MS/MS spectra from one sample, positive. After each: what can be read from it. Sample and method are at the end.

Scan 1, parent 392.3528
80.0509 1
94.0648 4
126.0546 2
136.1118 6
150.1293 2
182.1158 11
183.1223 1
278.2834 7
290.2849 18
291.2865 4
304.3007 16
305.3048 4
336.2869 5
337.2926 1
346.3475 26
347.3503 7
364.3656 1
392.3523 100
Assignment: Main product ions: 346.3475 C24H44N+, 304.3007 C21H38N+, 290.2849 C20H36N+, 136.1118 C9H14N+. Composition C25H46NO2+; not identified further. Estimated probability 0.98. RT 10.2 min.

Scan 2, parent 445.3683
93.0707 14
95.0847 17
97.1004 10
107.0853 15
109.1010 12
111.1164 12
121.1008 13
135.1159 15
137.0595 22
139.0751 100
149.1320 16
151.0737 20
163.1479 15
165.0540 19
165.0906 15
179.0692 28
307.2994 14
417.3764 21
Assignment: Peaks explained: 165.0540 C9H9O3+, 149.1320 C11H17+, 139.0751 C8H11O2+, 137.0595 C8H9O2+, 107.0853 C8H11+, 95.0847 C7H11+. Composition C29H49O3+; not identified further. Estimated probability 0.98. RT 10.2 min.
Structure candidates for C29H48O3 [M+H]+, most likely first: Cc1c(C)c2c(c(C=O)c1O)CCC(C)(CCCC(C)CCCC(C)CCCC(C)C)O2, p=0.08 | CC(=CCC1=C(C)C(=O)C2(C)OC2(C)C1=O)CCCC(C)CCCC(C)CCCC(C)C, p=0.04 | not listed, p=0.88

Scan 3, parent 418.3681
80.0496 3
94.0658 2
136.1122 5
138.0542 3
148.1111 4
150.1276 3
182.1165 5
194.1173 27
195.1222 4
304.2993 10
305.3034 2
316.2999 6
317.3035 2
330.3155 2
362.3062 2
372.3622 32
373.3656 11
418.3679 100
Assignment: Assigned ions: 372.3622 C26H46N+, 316.2999 C22H38N+, 304.2993 C21H38N+, 194.1173 C11H16NO2+, 150.1276 C10H16N+, 136.1122 C9H14N+. Composition C27H48NO2+; not identified further. Estimated probability 1.00. RT 10.3 min.

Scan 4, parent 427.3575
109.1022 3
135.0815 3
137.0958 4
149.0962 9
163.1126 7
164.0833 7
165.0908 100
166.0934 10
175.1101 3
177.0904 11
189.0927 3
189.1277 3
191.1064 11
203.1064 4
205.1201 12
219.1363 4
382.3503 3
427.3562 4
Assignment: Main product ions: 191.1064 C12H15O2+, 177.0904 C11H13O2+, 165.0908 C10H13O2+. Composition C29H47O2+; not identified further. Class: Prenol lipids. Estimated probability 0.94. RT 10.3 min.
Structure candidates for C29H46O2 [M+H]+, most likely first: CC(C)=CCCC(C)=CCCC(C)CCCC1(C)CCc2c(C)c(O)c(C)c(C)c2O1, p=0.48 | not listed, p=0.52

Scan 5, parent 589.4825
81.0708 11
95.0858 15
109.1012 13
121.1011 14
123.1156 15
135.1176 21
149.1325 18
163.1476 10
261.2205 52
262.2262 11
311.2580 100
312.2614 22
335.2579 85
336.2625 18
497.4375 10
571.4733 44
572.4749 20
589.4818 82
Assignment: Assigned ions: 335.2579 C21H35O3+, 311.2580 C19H35O3+. C37H65O5+; most likely C37H64O5 as [M+H]+. No structure assigned. Estimated probability 1.00. RT 10.4 min.

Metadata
Source given for the study: food metagenome
Instrument: maXis
Study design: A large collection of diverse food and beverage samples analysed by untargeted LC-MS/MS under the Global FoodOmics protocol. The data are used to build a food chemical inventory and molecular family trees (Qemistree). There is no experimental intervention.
Run details: method: dilution 1x; material: avocado
Project: GFOP - subsets - Qemistree
Tags: food, global foodomics
Accession: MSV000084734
